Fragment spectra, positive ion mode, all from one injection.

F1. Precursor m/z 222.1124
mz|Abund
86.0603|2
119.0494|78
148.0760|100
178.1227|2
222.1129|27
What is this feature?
C12H16NO3+; most likely C12H15NO3 as [M+H]+. No structure assigned. (p = 0.95). RT = 7.7 min.
Peaks: 222.1129 C12H16NO3+ (precursor); 148.0760 C9H10NO+; 119.0494 C8H7O+

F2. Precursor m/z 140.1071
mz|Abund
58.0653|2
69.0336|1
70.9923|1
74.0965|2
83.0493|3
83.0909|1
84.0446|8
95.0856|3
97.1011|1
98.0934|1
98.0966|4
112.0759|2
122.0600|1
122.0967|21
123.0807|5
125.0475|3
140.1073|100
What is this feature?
C8H14NO+; most likely C8H13NO as [M+H]+. No structure assigned. (p = 0.94). RT = 8.6 min.
Peaks: 140.1073 C8H14NO+ (precursor); 123.0807 C8H11O+; 122.0967 C8H12N+; 112.0759 C6H10NO+; 98.0966 C6H12N+; 95.0856 C7H11+; 84.0446 C4H6NO+; 83.0493 C5H7O+; 74.0965 C4H12N+; 58.0653 C3H8N+
Structure candidates for C8H13NO [M+H]+, most likely first: 5-imino-3,3-dimethylcyclohexan-1-one, CC1(C)CC(=N)CC(=O)C1 0.21; CC1=CC(=O)CC(C)(C)N1 (in silico) 0.03; none of these 0.76

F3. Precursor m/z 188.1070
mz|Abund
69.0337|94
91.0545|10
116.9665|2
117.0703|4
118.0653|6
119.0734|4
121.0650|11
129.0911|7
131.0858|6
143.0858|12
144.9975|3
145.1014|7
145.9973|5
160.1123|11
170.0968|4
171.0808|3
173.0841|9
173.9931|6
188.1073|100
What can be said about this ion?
Ion formula C12H14NO+; adduct and structure open. (p = 1.00). RT = 8.6 min.
Peaks: 188.1073 C12H14NO+ (precursor); 170.0968 C12H12N+; 160.1123 C11H14N+; 145.1014 C11H13+; 143.0858 C11H11+; 131.0858 C10H11+; 121.0650 C8H9O+; 118.0653 C8H8N+; 117.0703 C9H9+; 91.0545 C7H7+; 69.0337 C4H5O+

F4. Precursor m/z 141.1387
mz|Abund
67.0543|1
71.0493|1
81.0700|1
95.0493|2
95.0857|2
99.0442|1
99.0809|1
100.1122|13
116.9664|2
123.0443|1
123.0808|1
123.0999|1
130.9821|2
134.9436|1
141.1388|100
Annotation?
Ion formula C8H17N2+; adduct and structure open. (p = 0.98). RT = 8.6 min.
Peaks: 141.1388 C8H17N2+ (precursor); 100.1122 C6H14N+; 95.0857 C7H11+; 81.0700 C6H9+; 67.0543 C5H7+

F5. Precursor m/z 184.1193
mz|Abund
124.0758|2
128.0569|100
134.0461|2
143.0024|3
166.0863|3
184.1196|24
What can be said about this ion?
C7H14N5O+; most likely C7H13N5O as [M+H]+. No structure assigned. Class: Triazines. (p = 0.99). RT = 9.0 min.
Structure candidates for C7H13N5O [M+H]+, most likely first: Terbutylazine-desethyl-2-hydroxy, CC(C)(C)Nc1nc(N)nc(O)n1 0.30; none of these 0.70

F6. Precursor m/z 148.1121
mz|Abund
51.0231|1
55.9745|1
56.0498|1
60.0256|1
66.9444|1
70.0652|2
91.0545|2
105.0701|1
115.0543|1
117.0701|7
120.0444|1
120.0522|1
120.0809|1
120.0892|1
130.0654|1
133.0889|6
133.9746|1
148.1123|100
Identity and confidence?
Ion formula C10H14N+; adduct and structure open. (p = 1.00). RT = 9.4 min.
Peaks: 148.1123 C10H14N+ (precursor); 120.0809 C8H10N+; 117.0701 C9H9+; 105.0701 C8H9+; 91.0545 C7H7+; 70.0652 C4H8N+; 56.0498 C3H6N+; 51.0231 C4H3+

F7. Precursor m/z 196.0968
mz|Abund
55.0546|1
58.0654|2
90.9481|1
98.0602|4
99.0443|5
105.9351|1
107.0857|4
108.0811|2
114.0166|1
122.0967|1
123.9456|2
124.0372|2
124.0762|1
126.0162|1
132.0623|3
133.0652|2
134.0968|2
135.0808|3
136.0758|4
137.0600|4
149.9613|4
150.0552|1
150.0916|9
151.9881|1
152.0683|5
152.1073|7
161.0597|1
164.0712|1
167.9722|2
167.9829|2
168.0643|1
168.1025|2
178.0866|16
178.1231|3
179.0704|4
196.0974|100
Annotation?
Ion formula C10H14NO3+; adduct and structure open. (p = 0.99). RT = 9.7 min.
Peaks: 196.0974 C10H14NO3+ (precursor); 179.0704 C10H11O3+; 178.0866 C10H12NO2+; 168.1025 C9H14NO2+; 164.0712 C9H10NO2+; 161.0597 C10H9O2+; 152.1073 C9H14NO+; 150.0916 C9H12NO+; 150.0552 C8H8NO2+; 137.0600 C8H9O2+; 136.0758 C8H10NO+; 135.0808 C9H11O+; 134.0968 C9H12N+; 133.0652 C9H9O+; 124.0762 C7H10NO+; 122.0967 C8H12N+; 108.0811 C7H10N+; 107.0857 C8H11+; 99.0443 C5H7O2+; 98.0602 C5H8NO+; 58.0654 C3H8N+; 55.0546 C4H7+

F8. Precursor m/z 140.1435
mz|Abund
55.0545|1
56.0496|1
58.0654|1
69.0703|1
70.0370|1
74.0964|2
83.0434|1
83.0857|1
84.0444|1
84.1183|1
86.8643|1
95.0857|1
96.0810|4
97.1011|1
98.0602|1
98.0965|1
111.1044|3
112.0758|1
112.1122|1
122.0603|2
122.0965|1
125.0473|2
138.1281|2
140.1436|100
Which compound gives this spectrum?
Ion formula C9H18N+; adduct and structure open. (p = 0.93). RT = 10.2 min.
Peaks: 140.1436 C9H18N+ (precursor); 112.1122 C7H14N+; 98.0965 C6H12N+; 97.1011 C7H13+; 96.0810 C6H10N+; 95.0857 C7H11+; 83.0857 C6H11+; 74.0964 C4H12N+; 69.0703 C5H9+; 58.0654 C3H8N+; 56.0496 C3H6N+; 55.0545 C4H7+

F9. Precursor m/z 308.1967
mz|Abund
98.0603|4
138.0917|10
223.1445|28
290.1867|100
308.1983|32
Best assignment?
Ion formula C16H26N3O3+; adduct and structure open. (p = 0.99). RT = 10.4 min.
Peaks: 308.1983 C16H26N3O3+ (precursor); 290.1867 C16H24N3O2+; 223.1445 C12H19N2O2+; 138.0917 C8H12NO+; 98.0603 C5H8NO+

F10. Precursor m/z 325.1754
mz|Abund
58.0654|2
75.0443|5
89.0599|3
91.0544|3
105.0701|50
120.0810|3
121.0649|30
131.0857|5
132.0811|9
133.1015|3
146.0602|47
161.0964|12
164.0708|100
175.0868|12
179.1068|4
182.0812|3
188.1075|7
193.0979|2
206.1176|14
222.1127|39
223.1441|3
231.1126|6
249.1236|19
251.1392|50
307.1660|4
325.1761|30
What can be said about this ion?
C16H25N2O5+; most likely C16H24N2O5 as [M+H]+. No structure assigned. (p = 0.95). RT = 10.6 min.
Peaks: 325.1761 C16H25N2O5+ (precursor); 307.1660 C16H23N2O4+; 251.1392 C13H19N2O3+; 249.1236 C13H17N2O3+; 231.1126 C13H15N2O2+; 222.1127 C12H16NO3+; 206.1176 C12H16NO2+; 188.1075 C12H14NO+; 175.0868 C10H11N2O+; 164.0708 C9H10NO2+; 161.0964 C11H13O+; 146.0602 C9H8NO+; 132.0811 C9H10N+; 131.0857 C10H11+; 121.0649 C8H9O+; 105.0701 C8H9+; 75.0443 C3H7O2+

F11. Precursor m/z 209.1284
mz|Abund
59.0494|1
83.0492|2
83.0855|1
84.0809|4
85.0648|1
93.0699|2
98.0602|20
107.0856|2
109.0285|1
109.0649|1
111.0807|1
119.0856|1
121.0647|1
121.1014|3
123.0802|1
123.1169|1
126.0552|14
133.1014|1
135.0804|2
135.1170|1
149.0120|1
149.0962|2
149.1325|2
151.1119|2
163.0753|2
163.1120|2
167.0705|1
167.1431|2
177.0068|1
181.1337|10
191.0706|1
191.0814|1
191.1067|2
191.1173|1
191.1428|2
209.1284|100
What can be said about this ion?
Ion formula C11H17N2O2+; adduct and structure open. (p = 0.93). RT = 10.7 min.
Peaks: 209.1284 C11H17N2O2+ (precursor); 191.1173 C11H15N2O+; 181.1337 C10H17N2O+; 163.0753 C10H11O2+; 151.1119 C10H15O+; 149.0962 C10H13O+; 135.1170 C10H15+; 135.0804 C9H11O+; 133.1014 C10H13+; 126.0552 C6H8NO2+; 123.1169 C9H15+; 123.0802 C8H11O+; 121.1014 C9H13+; 121.0647 C8H9O+; 119.0856 C9H11+; 111.0807 C7H11O+; 109.0649 C7H9O+; 109.0285 C6H5O2+; 107.0856 C8H11+; 98.0602 C5H8NO+; 93.0699 C7H9+; 85.0648 C5H9O+; 84.0809 C5H10N+; 83.0855 C6H11+; 83.0492 C5H7O+; 59.0494 C3H7O+

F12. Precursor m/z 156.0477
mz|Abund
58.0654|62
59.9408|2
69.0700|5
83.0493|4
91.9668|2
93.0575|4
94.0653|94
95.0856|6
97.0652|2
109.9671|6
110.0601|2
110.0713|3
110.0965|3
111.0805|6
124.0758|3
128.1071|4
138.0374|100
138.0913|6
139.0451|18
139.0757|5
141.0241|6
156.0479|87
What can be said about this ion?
C7H10NOS+; most likely C7H9NOS as [M+H]+. No structure assigned. (p = 0.87). RT = 10.8 min.
Peaks: 156.0479 C7H10NOS+ (precursor); 139.0451 C7H9NS+•; 138.0374 C7H8NS+; 94.0653 C6H8N+; 69.0700 C5H9+; 58.0654 C3H8N+
Structure candidates for C7H9NOS [M+H]+, most likely first: N-(2-methylsulfanylphenyl)hydroxylamine, CSc1ccccc1NO 0.34; 2-methylsulfinylaniline, CS(=O)c1ccccc1N 0.04; none of these 0.62

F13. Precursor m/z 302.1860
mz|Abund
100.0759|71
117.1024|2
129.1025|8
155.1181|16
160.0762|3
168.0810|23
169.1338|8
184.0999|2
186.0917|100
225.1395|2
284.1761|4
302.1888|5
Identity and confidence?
C17H24N3O2+; most likely C17H23N3O2 as [M+H]+. No structure assigned. (p = 0.83). RT = 10.9 min.
Peaks: 302.1888 C17H24N3O2+ (precursor); 186.0917 C12H12NO+; 169.1338 C9H17N2O+; 168.0810 C12H10N+; 155.1181 C8H15N2O+; 129.1025 C6H13N2O+; 100.0759 C5H10NO+

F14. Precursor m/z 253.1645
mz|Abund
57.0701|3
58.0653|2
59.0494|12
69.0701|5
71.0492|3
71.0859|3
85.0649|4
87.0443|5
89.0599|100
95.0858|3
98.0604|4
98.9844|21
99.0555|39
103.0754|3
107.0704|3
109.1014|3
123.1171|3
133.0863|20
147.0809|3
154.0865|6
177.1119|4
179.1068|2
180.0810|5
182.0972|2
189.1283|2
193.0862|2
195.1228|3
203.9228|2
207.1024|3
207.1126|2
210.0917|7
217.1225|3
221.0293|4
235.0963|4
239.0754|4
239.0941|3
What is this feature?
C11H25O6+; most likely C11H24O6 as [M+H]+. No structure assigned. Class: Organooxygen compounds. (p = 0.96). RT = 10.9 min.
Peaks: 133.0863 C6H13O3+; 89.0599 C4H9O2+; 87.0443 C4H7O2+; 69.0701 C5H9+; 59.0494 C3H7O+
Structure candidates for C11H24O6 [M+H]+, most likely first: 2,5,8,11,14-Pentaoxahexadecan-16-ol, COCCOCCOCCOCCOCCO 0.06; OCCCOCCOCCOCCOCCO (in silico) 0.04; none of these 0.90

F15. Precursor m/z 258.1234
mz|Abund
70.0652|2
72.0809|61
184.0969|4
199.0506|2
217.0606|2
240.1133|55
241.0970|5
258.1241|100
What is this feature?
C14H16N3O2+; most likely C14H15N3O2 as [M+H]+. No structure assigned. (p = 0.93). RT = 11.0 min.
Peaks: 258.1241 C14H16N3O2+ (precursor); 241.0970 C14H13N2O2+; 240.1133 C14H14N3O+; 72.0809 C4H10N+; 70.0652 C4H8N+

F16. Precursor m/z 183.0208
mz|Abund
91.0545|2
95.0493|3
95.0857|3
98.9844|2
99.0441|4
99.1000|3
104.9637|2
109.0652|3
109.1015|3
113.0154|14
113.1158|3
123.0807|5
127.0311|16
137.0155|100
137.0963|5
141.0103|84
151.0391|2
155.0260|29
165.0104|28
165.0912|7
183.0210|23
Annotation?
C9H8ClO2+; most likely C9H7ClO2 as [M+H]+. No structure assigned. (p = 0.72). RT = 11.5 min.
Peaks: 183.0210 C9H8ClO2+ (precursor); 165.0104 C9H6ClO+; 155.0260 C8H8ClO+; 141.0103 C7H6ClO+; 137.0155 C8H6Cl+; 127.0311 C7H8Cl+; 113.0154 C6H6Cl+

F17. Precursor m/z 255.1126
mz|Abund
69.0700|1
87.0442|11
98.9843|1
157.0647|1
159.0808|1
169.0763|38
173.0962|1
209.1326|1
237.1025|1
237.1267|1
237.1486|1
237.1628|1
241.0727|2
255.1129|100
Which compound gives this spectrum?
Tentative composition C15H15N2O2+. (p = 0.65). RT = 11.8 min.
Peaks: 255.1129 C15H15N2O2+ (precursor); 169.0763 C11H9N2+; 87.0442 C4H7O2+

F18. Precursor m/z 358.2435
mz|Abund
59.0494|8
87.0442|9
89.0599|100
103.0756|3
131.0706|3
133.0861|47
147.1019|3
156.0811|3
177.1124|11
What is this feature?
C15H36NO8+; most likely C15H32O8 as [M+NH4]+. No structure assigned. Class: Organooxygen compounds. (p = 0.99). RT = 12.0 min.
Peaks: 177.1124 C8H17O4+; 133.0861 C6H13O3+; 89.0599 C4H9O2+; 87.0442 C4H7O2+; 59.0494 C3H7O+
Structure candidates for C15H32O8 [M+NH4]+, most likely first: COCCOCCOCCOCCOCCOCCOCCO 0.30; OCCCOCCOCCOCCOCCOCCOCCO 0.19; CC(O)COCCOCCOCCOCCOCCOCCO 0.17; CC(CO)OCCOCCOCCOCCOCCOCCO (in silico) 0.03; none of these 0.31

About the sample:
Acquired on: Q Exactive HF
Material: river surface water
Extract: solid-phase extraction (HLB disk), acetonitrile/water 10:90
Setting: river, Luxembourg monitoring
Method: LC-HRMS Q Exactive HF, positive mode
Data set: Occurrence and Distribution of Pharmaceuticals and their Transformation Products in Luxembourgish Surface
